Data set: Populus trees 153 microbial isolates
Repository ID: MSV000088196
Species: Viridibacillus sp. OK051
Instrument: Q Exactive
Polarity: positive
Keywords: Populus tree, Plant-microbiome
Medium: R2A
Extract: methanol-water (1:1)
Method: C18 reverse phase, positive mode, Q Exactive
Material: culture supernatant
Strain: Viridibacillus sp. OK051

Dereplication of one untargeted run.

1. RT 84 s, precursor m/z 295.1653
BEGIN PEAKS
120.081[155]
132.102[49] C6H14NO2+
136.076[999] C8H10NO+
137.079[79]
139.039[60] C7H7O3+
165.055[156] C9H9O3+
166.087[61] C9H12NO2+
182.081[508] C9H12NO3+
183.085[74]
249.160[78] C14H21N2O2+ (CH2O2 lost)
258.134[55]
259.082[62]
276.145[73]
295.165[126] precursor
END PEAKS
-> Likely formula C15H22N2O4 ([M+H]+, ion C15H23N2O4+). Class: Carboxylic acids and derivatives.
Candidates for C15H22N2O4 [M+H]+, with the chance of each: H-Leu-Tyr-OH, CC(C)CC(N)C(=O)NC(Cc1ccc(O)cc1)C(=O)O (8%); Ile-Tyr, CCC(C)C(N)C(=O)NC(Cc1ccc(O)cc1)C(=O)O (7%); 2-(6-aminohexanoylamino)-3-(4-hydroxyphenyl)propanoic acid, NCCCCCC(=O)NC(Cc1ccc(O)cc1)C(=O)O (5%); none of these (80%)

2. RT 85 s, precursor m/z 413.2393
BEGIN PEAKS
126.055[158] C6H8NO2+
175.119[106] C6H15N4O2+
195.113[114] C10H15N2O2+
199.108[288] C9H15N2O3+
213.124[167] C10H17N2O3+
219.134[242] C9H19N2O4+
251.137[332]
270.132[106] C11H18N4O4+•
293.147[253]
314.171[200] C14H24N3O5+ (C5H9NO lost)
316.137[140] C12H20N4O6+•
316.187[675] C14H26N3O5+ (C5H7NO lost)
377.169[233]
413.238[999] precursor
END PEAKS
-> Likely formula C19H32N4O6 ([M+H]+, ion C19H33N4O6+).
Candidates for C19H32N4O6 [M+H]+, with the chance of each: CC(C)C(NC(=O)C(NC(=O)C1CCCN1C(=O)C1CCCN1)C(C)O)C(=O)O (in silico) (20%); none of these (80%)

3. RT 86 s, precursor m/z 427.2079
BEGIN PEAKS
120.080[164]
196.097[121] C10H14NO3+
230.118[45] C14H16NO2+
264.123[45] C14H18NO4+
265.155[178] C14H21N2O3+
297.160[51] C18H21N2O2+
343.166[999] C19H23N2O4+ (CH8O4 lost)
344.169[158]
355.166[70] C20H23N2O4+ (H8O4 lost)
373.177[201] C20H25N2O5+ (3 H2O lost)
390.176[52]
391.187[327] C20H27N2O6+ (2 H2O lost)
392.190[55]
409.198[56] C20H29N2O7+ (H2O lost)
END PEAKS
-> Likely formula C20H30N2O8 ([M+H]+, ion C20H31N2O8+).

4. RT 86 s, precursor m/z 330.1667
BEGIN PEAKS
106.050[999] C3H8NO3+
116.071[74] C5H10NO2+
129.066[76] C5H9N2O2+
141.066[67] C6H9N2O2+
183.149[96] C10H19N2O+
184.097[196] C9H14NO3+
197.129[917] C10H17N2O2+
212.092[142] C10H14NO4+
225.124[175] C11H17N2O3+
267.135[63] C13H19N2O4+ (CH5NO2 lost)
271.166[74] C13H23N2O4+ (CHNO2 lost)
295.129[489] C14H19N2O5+ (H2O + NH3 lost)
312.156[175] C14H22N3O5+ (H2O lost)
313.140[229] C14H21N2O6+ (NH3 lost)
END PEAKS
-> Likely formula C14H23N3O6 ([M+H]+, ion C14H24N3O6+).

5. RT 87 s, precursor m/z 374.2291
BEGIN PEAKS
112.087[326] C5H10N3+
129.102[917] C6H13N2O+
130.086[397] C6H12NO2+
147.113[999] C6H15N2O2+
199.181[947] C11H23N2O+
200.128[285] C10H18NO3+
227.176[240] C12H23N2O2+
241.203[339]
260.197[999] C12H26N3O3+
261.145[264] C11H21N2O5+
307.166[262] C16H23N2O4+ (CH9NO2 lost)
309.181[287] C16H25N2O4+ (CH7NO2 lost)
313.187[341]
374.229[531] precursor
END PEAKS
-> Likely formula C17H31N3O6 ([M+H]+, ion C17H32N3O6+).

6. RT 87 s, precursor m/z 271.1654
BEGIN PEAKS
112.076[999] C6H10NO+
113.079[31]
174.113[136] C8H16NO3+ (C5H7NO lost)
225.160[129] C12H21N2O2+ (CH2O2 lost)
253.155[47] C13H21N2O3+ (H2O lost)
271.165[628] precursor
END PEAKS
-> Likely formula C13H22N2O4 ([M+H]+, ion C13H23N2O4+).

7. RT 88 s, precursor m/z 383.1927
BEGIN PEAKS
110.071[324] C5H8N3+
136.076[126] C8H10NO+
156.077[999] C6H10N3O2+
157.080[32]
173.129[110] C8H17N2O2+
200.128[66] C10H18NO3+
250.108[50] C13H16NO4+
251.150[43] C12H19N4O2+
269.161[124] C12H21N4O3+
365.183[63] C17H25N4O5+ (H2O lost)
383.193[110] precursor
END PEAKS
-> Likely formula C17H26N4O6 ([M+H]+, ion C17H27N4O6+).
Candidates for C17H26N4O6 [M+H]+, with the chance of each: CC(C)CC(NC(=O)CCCC(=O)O)C(=O)NC(Cc1cnc[nH]1)C(=O)O (in silico) (14%); none of these (86%)

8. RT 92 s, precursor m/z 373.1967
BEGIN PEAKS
116.071[147] C5H10NO2+
129.102[999] C6H13N2O+
130.086[121] C6H12NO2+
147.113[238] C6H15N2O2+
197.165[108] C11H21N2O+
199.181[260] C11H23N2O+
212.092[309] C10H14NO4+
225.124[120] C11H17N2O3+
229.155[121] C11H21N2O3+
230.139[185] C11H20NO4+
242.187[135]
260.197[225]
307.166[357] C16H23N2O4+ (CH6O3 lost)
355.187[250] C17H27N2O6+ (H2O lost)
END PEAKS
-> The ion is C17H29N2O7+.

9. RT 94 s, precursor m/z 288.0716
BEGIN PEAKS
113.023[216] C5H5O3+
124.039[88] C6H6NO2+
130.050[938] C5H8NO3+
134.060[123] C8H8NO+
148.061[283] C5H10NO4+
150.055[88] C8H8NO2+
156.066[659] C7H10NO3+
158.045[116] C6H8NO4+
162.055[88] C9H8NO2+
178.050[107] C9H8NO3+
180.066[327] C9H10NO3+
196.061[89] C9H10NO4+ (C2H4O4 lost)
224.056[999] C10H10NO5+ (CH2O2 + H2O lost)
242.066[229] C10H12NO6+ (CH2O2 lost)
END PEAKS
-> The ion is C11H14NO8+.

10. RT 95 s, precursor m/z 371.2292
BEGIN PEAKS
127.087[267] C6H11N2O+
129.102[999] C6H13N2O+
130.050[93] C5H8NO3+
147.077[110] C5H11N2O3+
155.082[545] C7H11N2O2+
164.107[92] C10H14NO+
196.133[95] C11H18NO2+
222.124[252] C11H16N3O2+
226.155[127] C11H20N3O2+
240.135[866] C11H18N3O3+
254.150[193] C12H20N3O3+
258.145[306] C11H20N3O4+
323.197[255]
371.230[448] precursor
END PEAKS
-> Likely formula C17H30N4O5 ([M+H]+, ion C17H31N4O5+).

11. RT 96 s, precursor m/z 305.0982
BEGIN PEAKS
113.023[76] C5H5O3+
130.050[927] C5H8NO3+
148.061[210] C5H10NO4+
156.066[783] C7H10NO3+
158.045[95] C6H8NO4+
180.066[268] C9H10NO3+
198.076[66] C9H12NO4+
212.092[73] C10H14NO4+ (CH3NO4 lost)
224.056[999] C10H10NO5+ (CH7NO3 lost)
226.071[158] C10H12NO5+ (CH5NO3 lost)
242.066[476] C10H12NO6+ (CH5NO2 lost)
270.061[357] C11H12NO7+ (H2O + NH3 lost)
288.072[859] C11H14NO8+ (NH3 lost)
289.075[74]
END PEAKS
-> Likely formula C11H13NO8 ([M+NH4]+, ion C11H17N2O8+).

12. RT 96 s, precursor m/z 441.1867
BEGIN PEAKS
112.076[953] C6H10NO+
156.077[43]
196.097[44] C10H14NO3+
224.092[56] C11H14NO4+
232.118[48] C10H18NO5+
245.114[139] C10H17N2O5+
263.103[43] C13H15N2O4+
275.139[66] C15H19N2O3+
279.134[386] C14H19N2O4+
303.134[52] C16H19N2O4+
321.145[999] C16H21N2O5+
322.149[138]
405.166[748] C20H25N2O7+ (2 H2O lost)
406.170[111]
END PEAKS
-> Likely formula C20H28N2O9 ([M+H]+, ion C20H29N2O9+). Class: Carboxylic acids and derivatives.

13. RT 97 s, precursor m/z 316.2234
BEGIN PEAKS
116.071[156] C5H10NO2+
140.034[30]
166.087[67] C9H12NO2+
171.149[999] C9H19N2O+
172.153[67]
173.129[106] C8H17N2O2+
199.144[339] C10H19N2O2+
199.181[34]
212.092[101]
217.155[110] C10H21N2O3+ (C5H9NO lost)
280.118[33]
298.129[31]
END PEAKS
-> Likely formula C15H29N3O4 ([M+H]+, ion C15H30N3O4+).
Candidates for C15H29N3O4 [M+H]+, with the chance of each: CC(C)C(N)C(=O)NC(C(=O)NC(C(=O)O)C(C)C)C(C)C (46%); none of these (54%)

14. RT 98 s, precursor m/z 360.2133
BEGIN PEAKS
129.102[406] C6H13N2O+
130.050[92] C5H8NO3+
148.061[258] C5H10NO4+
184.097[149] C9H14NO3+
185.165[99] C10H21N2O+
186.113[272] C9H16NO3+
212.092[90] C10H14NO4+
214.108[103] C10H16NO4+
225.124[999] C11H17N2O3+
243.134[126] C11H19N2O4+
246.182[93] C11H24N3O3+
261.145[89] C11H21N2O5+ (C5H9NO lost)
342.203[128] C16H28N3O5+ (H2O lost)
360.214[119] precursor
END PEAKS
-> Likely formula C16H29N3O6 ([M+H]+, ion C16H30N3O6+).

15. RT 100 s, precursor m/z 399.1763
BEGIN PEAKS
120.081[186]
166.086[999] C9H12NO2+
208.097[98] C11H14NO3+
215.118[100] C13H15N2O+
233.129[278] C13H17N2O2+
234.040[119]
237.124[533] C12H17N2O3+
244.097[86]
261.124[183] C14H17N2O3+
279.134[847] C14H19N2O4+
280.138[82]
286.151[359] C13H22N2O5+•
315.134[678] C17H19N2O4+ (CH8O4 lost)
345.145[84] C18H21N2O5+ (3 H2O lost)
END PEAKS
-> Likely formula C18H26N2O8 ([M+H]+, ion C18H27N2O8+).

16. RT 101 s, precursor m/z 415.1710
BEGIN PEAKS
102.055[214] C4H8NO2+
120.081[232]
166.086[999] C9H12NO2+
187.108[148] C8H15N2O3+
200.103[266]
207.113[221] C11H15N2O2+
229.155[186] C11H21N2O3+
231.113[362] C13H15N2O2+
235.108[165] C12H15N2O3+
245.113[651] C10H17N2O5+
253.119[820] C12H17N2O4+
277.119[643] C14H17N2O4+
295.129[369] C14H19N2O5+
331.129[370] C17H19N2O5+ (CH8O4 lost)
END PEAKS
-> Likely formula C18H26N2O9 ([M+H]+, ion C18H27N2O9+).

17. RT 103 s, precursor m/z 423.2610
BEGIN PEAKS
116.071[60] C5H10NO2+
129.102[68] C6H13N2O+
156.077[101] C6H10N3O2+
183.149[97] C10H19N2O+
197.129[59] C10H17N2O2+
211.144[65] C11H19N2O2+
213.124[999] C10H17N2O3+
214.127[71]
221.129[80] C12H17N2O2+
225.124[68] C11H17N2O3+
239.139[165] C12H19N2O3+
243.134[174] C11H19N2O4+
267.134[132] C13H19N2O4+
285.145[119] C13H21N2O5+
END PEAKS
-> Likely formula C21H34N4O5 ([M+H]+, ion C21H35N4O5+).

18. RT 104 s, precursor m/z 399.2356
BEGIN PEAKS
132.102[20]
166.086[41] C9H12NO2+
209.092[32] C10H13N2O3+
237.124[24]
240.146[24]
251.114[53] C11H15N4O3+
268.141[107] C11H18N5O3+
279.134[31] C14H19N2O4+
286.151[627] C11H20N5O4+
287.155[45]
315.134[37]
399.236[999] precursor
END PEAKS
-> Likely formula C17H30N6O5 ([M+H]+, ion C17H31N6O5+).

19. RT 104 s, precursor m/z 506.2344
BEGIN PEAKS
112.076[760] C6H10NO+
169.134[390] C9H17N2O+
197.129[684] C10H17N2O2+
211.144[925] C11H19N2O2+
221.129[531] C12H17N2O2+
239.139[598] C12H19N2O3+
247.129[322] C10H19N2O5+
295.165[276] C15H23N2O4+
323.160[227] C16H23N2O5+
344.182[802] C15H26N3O6+
386.193[472] C17H28N3O7+
422.193[547] C20H28N3O7+ (CH8O4 lost)
470.214[999] C21H32N3O9+ (2 H2O lost)
471.217[201]
END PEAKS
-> Likely formula C21H35N3O11 ([M+H]+, ion C21H36N3O11+).

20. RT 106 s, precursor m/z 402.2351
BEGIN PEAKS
110.071[34]
129.102[34]
158.093[58] C6H12N3O2+
175.119[340] C6H15N4O2+
200.128[36]
228.124[48] C11H18NO4+
271.177[50] C12H23N4O3+
288.203[999] C12H26N5O3+
289.207[93]
402.235[563] precursor
END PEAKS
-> Formula C17H31N5O6 ([M+H]+), rings plus double bonds: 5. No structure assigned.

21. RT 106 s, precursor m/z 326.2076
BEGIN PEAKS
116.071[194] C5H10NO2+
136.076[69] C8H10NO+
164.071[34]
183.149[999] C10H19N2O+
184.153[51]
211.144[423] C11H19N2O2+
212.148[35]
229.155[135] C11H21N2O3+ (C5H7NO lost)
326.208[66] precursor
END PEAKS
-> Likely formula C16H27N3O4 ([M+H]+, ion C16H28N3O4+).
Candidates for C16H27N3O4 [M+H]+, with the chance of each: Pro-Ile-Pro, CCC(C)C(NC(=O)C1CCCN1)C(=O)N1CCCC1C(=O)O (39%); Pro-Leu-Pro, CC(C)CC(NC(=O)C1CCCN1)C(=O)N1CCCC1C(=O)O (14%); none of these (47%)

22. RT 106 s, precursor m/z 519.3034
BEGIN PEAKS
147.113[291] C6H15N2O2+
183.149[240] C10H19N2O+
211.144[200] C11H19N2O2+
214.108[229] C10H16NO4+
255.134[213] C12H19N2O4+
357.250[950] C17H33N4O4+
381.250[515]
435.260[296]
436.208[686]
447.261[452]
465.271[999] C23H37N4O6+ (3 H2O lost)
466.220[204]
483.282[361] C23H39N4O7+ (2 H2O lost)
484.230[767]
END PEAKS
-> Likely formula C23H42N4O9 ([M+H]+, ion C23H43N4O9+).

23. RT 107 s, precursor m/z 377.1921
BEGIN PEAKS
112.076[484] C6H10NO+
189.076[44] C8H13O5+
196.097[40] C10H14NO3+
211.144[47] C11H19N2O2+
215.139[370] C10H19N2O3+
232.118[49] C10H18NO5+
257.150[999] C12H21N2O4+
258.153[89]
341.171[713] C16H25N2O6+ (2 H2O lost)
342.174[88]
359.181[45] C16H27N2O7+ (H2O lost)
377.192[41] precursor
END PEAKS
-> Likely formula C16H28N2O8 ([M+H]+, ion C16H29N2O8+).

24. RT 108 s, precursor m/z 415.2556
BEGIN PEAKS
155.082[97] C7H11N2O2+
169.134[300] C9H17N2O+
171.113[805] C8H15N2O2+
186.088[100] C7H12N3O3+
197.129[583] C10H17N2O2+
199.108[999] C9H15N2O3+
217.155[489] C10H21N2O3+
280.166[129] C14H22N3O3+
298.176[847] C14H24N3O4+
299.180[85]
314.208[565] C15H28N3O4+
316.187[67] C14H26N3O5+ (C5H9NO lost)
397.245[87] C19H33N4O5+ (H2O lost)
415.255[432] precursor
END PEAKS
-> Likely formula C19H34N4O6 ([M+H]+, ion C19H35N4O6+).
Candidates for C19H34N4O6 [M+H]+, with the chance of each: CC(C)C(NC(=O)C(NC(=O)C1CCCN1C(=O)C(N)C(C)O)C(C)C)C(=O)O (in silico) (18%); none of these (82%)

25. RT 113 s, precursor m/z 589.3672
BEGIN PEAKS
129.102[20] C6H13N2O+
173.129[30] C8H17N2O2+
175.119[16] C6H15N4O2+
201.124[29] C9H17N2O3+
229.155[15]
241.130[55] C10H17N4O3+
271.177[28] C12H23N4O3+
302.171[17]
372.224[45] C16H30N5O5+
458.273[45] C19H36N7O6+
476.283[406] C19H38N7O7+
477.287[62]
571.356[15]
589.367[999] precursor
END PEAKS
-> Likely formula C25H48N8O8 ([M+H]+, ion C25H49N8O8+).

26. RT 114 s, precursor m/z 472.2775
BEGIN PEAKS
167.082[581] C8H11N2O2+
175.108[187] C7H15N2O3+
175.119[191] C6H15N4O2+
185.092[746] C8H13N2O3+
185.165[177] C10H21N2O+
201.123[123] C9H17N2O3+
213.160[244] C11H21N2O2+
229.155[165] C11H21N2O3+
280.166[947] C14H22N3O3+
288.205[186]
298.176[999] C14H24N3O4+
369.250[349] C18H33N4O4+
397.245[266] C19H33N4O5+ (C2H5NO2 lost)
472.277[188] precursor
END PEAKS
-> Likely formula C21H37N5O7 ([M+H]+, ion C21H38N5O7+).

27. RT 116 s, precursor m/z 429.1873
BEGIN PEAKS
116.071[642] C5H10NO2+
120.081[230]
166.086[999] C9H12NO2+
245.129[205] C14H17N2O2+
249.124[227] C13H17N2O3+
267.134[792] C13H19N2O4+
267.168[262]
291.134[725] C15H19N2O4+
309.145[526] C15H21N2O5+
309.179[399]
345.145[342] C18H21N2O5+ (CH8O4 lost)
384.213[329]
393.200[254]
429.185[877] precursor
END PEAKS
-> Likely formula C19H28N2O9 ([M+H]+, ion C19H29N2O9+).

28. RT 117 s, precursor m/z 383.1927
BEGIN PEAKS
110.071[488] C5H8N3+
156.077[999] C6H10N3O2+
157.080[45]
200.128[55] C10H18NO3+
224.103[143] C10H14N3O3+
234.088[63] C11H12N3O3+
251.151[47] C12H19N4O2+
252.098[181] C11H14N3O4+
269.161[137] C12H21N4O3+
315.064[37]
320.116[75]
365.183[96] C17H25N4O5+ (H2O lost)
383.194[132] precursor
END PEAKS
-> Likely formula C17H26N4O6 ([M+H]+, ion C17H27N4O6+). Class: Carboxylic acids and derivatives.

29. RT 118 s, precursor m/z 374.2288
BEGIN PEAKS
129.102[999] C6H13N2O+
130.050[184] C5H8NO3+
130.087[382] C6H12NO2+
147.077[261] C5H11N2O3+
147.113[800] C6H15N2O2+
200.128[364] C10H18NO3+
225.124[939] C11H17N2O3+
228.123[89] C11H18NO4+
242.187[153] C12H24N3O2+
243.135[108] C11H19N2O4+
260.197[951] C12H26N3O3+
261.201[87]
356.218[184] C17H30N3O5+ (H2O lost)
374.229[673] precursor
END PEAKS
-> Likely formula C17H31N3O6 ([M+H]+, ion C17H32N3O6+).

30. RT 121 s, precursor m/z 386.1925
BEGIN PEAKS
129.102[560] C6H13N2O+
130.087[332] C6H12NO2+
150.092[291] C9H12NO+
168.102[338] C9H14NO2+
178.087[317] C10H12NO2+
222.040[896]
225.124[999] C11H17N2O3+
243.134[886] C11H19N2O4+
278.187[268] C15H24N3O2+
296.198[212] C15H26N3O3+ (C2H2O4 lost)
298.213[242] C15H28N3O3+ (C2O4 lost)
324.192[800] C16H26N3O4+ (CH2O3 lost)
342.203[857] C16H28N3O5+ (CO2 lost)
369.166[224] C17H25N2O7+ (NH3 lost)
END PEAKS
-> Likely formula C17H27N3O7 ([M+H]+, ion C17H28N3O7+).

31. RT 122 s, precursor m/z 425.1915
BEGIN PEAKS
189.076[33]
196.097[35]
213.124[48] C10H17N2O3+
214.127[30]
215.139[66] C10H19N2O3+
232.118[38]
263.139[70] C14H19N2O3+
341.150[164] C19H21N2O4+ (CH8O4 lost)
371.161[37]
389.171[999] C20H25N2O6+ (2 H2O lost)
390.174[153]
407.182[41] C20H27N2O7+ (H2O lost)
END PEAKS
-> Likely formula C20H28N2O8 ([M+H]+, ion C20H29N2O8+). Class: Carboxylic acids and derivatives.
Candidates for C20H28N2O8 [M+H]+, with the chance of each: O=C(O)C(Cc1ccccc1)NC(=O)C1CCCN1CC(=O)C(O)C(O)C(O)CO (in silico) (7%); O=C(O)C(Cc1ccccc1)NC(=O)C1CCCN1CC1(O)OC(CO)C(O)C1O (in silico) (6%); none of these (87%)

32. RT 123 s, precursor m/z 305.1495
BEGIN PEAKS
112.076[999] C6H10NO+
113.079[41]
208.097[175] C11H14NO3+ (C5H7NO lost)
259.144[109] C15H19N2O2+ (CH2O2 lost)
287.139[43] C16H19N2O3+ (H2O lost)
305.149[428] precursor
END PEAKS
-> The ion is C16H21N2O4+. Possibly formed in the source.

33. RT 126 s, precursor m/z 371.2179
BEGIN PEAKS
129.066[159] C5H9N2O2+
132.102[94] C6H14NO2+
164.107[310] C10H14NO+
196.133[294] C11H18NO2+
210.113[259] C11H16NO3+
212.128[135] C11H18NO3+
232.097[106]
240.098[131]
277.191[138] C16H25N2O2+ (C2H6O4 lost)
305.186[112] C17H25N2O3+ (CH6O3 lost)
323.197[999] C17H27N2O4+ (CH4O2 lost)
324.201[105]
353.208[301] C18H29N2O5+ (H2O lost)
371.218[127] precursor
END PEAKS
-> The ion is C18H31N2O6+. Class: Carboxylic acids and derivatives.
